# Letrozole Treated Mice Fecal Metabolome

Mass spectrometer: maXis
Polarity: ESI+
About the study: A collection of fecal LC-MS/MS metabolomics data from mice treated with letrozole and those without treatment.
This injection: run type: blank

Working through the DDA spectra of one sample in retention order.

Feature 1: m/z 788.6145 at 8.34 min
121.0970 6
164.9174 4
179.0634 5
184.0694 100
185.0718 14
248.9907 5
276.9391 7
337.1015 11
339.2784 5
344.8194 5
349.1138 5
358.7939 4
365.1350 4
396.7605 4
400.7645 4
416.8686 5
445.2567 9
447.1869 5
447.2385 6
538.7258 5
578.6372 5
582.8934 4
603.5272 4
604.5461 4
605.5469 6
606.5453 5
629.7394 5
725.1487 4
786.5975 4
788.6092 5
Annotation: [M+H]+ of PC 36:1, C44H86NO8P (rule-based lipid annotation). Sum composition; the individual chains are not resolved.

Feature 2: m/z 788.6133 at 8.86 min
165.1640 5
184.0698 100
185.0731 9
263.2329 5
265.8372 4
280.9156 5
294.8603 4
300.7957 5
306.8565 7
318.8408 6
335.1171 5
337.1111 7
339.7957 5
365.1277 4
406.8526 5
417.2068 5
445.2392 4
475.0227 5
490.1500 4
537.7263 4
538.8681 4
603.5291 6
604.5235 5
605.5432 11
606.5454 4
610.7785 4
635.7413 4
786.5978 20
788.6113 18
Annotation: Fragments are those of a phosphatidylcholine. Mass fits PC 36:1, C44H86NO8P, as [M+H]+. Only the total of carbons and double bonds is known.
Assigned peaks: 184.0698: C9H12O4+•; 263.2329: C18H31O+; 603.5291: C39H71O4+; 604.5235: C38H70NO4+; 605.5432: C39H73O4+; 788.6113: C44H87NO8P+ precursor

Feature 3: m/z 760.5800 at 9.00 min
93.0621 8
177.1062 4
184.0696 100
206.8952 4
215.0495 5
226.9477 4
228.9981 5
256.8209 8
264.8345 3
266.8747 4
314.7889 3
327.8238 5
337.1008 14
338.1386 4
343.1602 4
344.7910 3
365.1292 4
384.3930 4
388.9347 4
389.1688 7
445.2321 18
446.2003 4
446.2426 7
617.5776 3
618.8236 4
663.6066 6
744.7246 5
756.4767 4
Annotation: Level 3: PC 34:1 | C42H82NO8P | [M+H]+. Sum composition; the individual chains are not resolved.

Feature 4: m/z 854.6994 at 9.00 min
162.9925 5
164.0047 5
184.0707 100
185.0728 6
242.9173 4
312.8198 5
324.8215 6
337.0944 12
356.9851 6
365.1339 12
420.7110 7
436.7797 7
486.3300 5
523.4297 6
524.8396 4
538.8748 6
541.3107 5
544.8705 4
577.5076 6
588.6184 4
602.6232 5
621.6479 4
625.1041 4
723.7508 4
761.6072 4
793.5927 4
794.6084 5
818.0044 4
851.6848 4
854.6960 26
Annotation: [M+H]+ of PC O-42:3, C50H96NO7P (rule-based lipid annotation).
Assigned peaks: 184.0707: C5H15NO4P+; 486.3300: C26H49NO5P+; 621.6479: C42H85O2+; 854.6960: C50H97NO7P+ precursor

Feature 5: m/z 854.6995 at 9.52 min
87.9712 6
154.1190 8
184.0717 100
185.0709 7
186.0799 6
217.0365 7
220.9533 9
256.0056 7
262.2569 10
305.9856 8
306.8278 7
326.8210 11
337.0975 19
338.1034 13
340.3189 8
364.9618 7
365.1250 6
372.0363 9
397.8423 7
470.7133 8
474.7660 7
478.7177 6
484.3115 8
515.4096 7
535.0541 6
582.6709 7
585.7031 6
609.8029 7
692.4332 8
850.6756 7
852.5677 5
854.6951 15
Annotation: [M+H]+ of PC O-42:3, C50H96NO7P (rule-based lipid annotation). Sum composition; the individual chains are not resolved.
Assigned peaks: 184.0717: C5H15NO4P+; 340.3189: C21H42NO2+; 484.3115: C26H47NO5P+; 854.6951: C50H97NO7P+ precursor

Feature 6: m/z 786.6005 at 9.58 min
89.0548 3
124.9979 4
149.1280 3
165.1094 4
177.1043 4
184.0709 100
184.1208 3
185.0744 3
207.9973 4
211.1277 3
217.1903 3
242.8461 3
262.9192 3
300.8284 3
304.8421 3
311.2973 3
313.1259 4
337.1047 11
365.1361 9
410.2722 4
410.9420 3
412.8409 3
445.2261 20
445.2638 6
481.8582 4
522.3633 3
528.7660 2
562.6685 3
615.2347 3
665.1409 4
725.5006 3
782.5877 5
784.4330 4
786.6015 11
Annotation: PC 36:2, C44H84NO8P, [M+H]+; phosphatidylcholine by its class-specific fragments.
Assigned peaks: 165.1094: C7H17O4+; 184.0709: C5H15NO4P+; 445.2638: C23H42O6P+
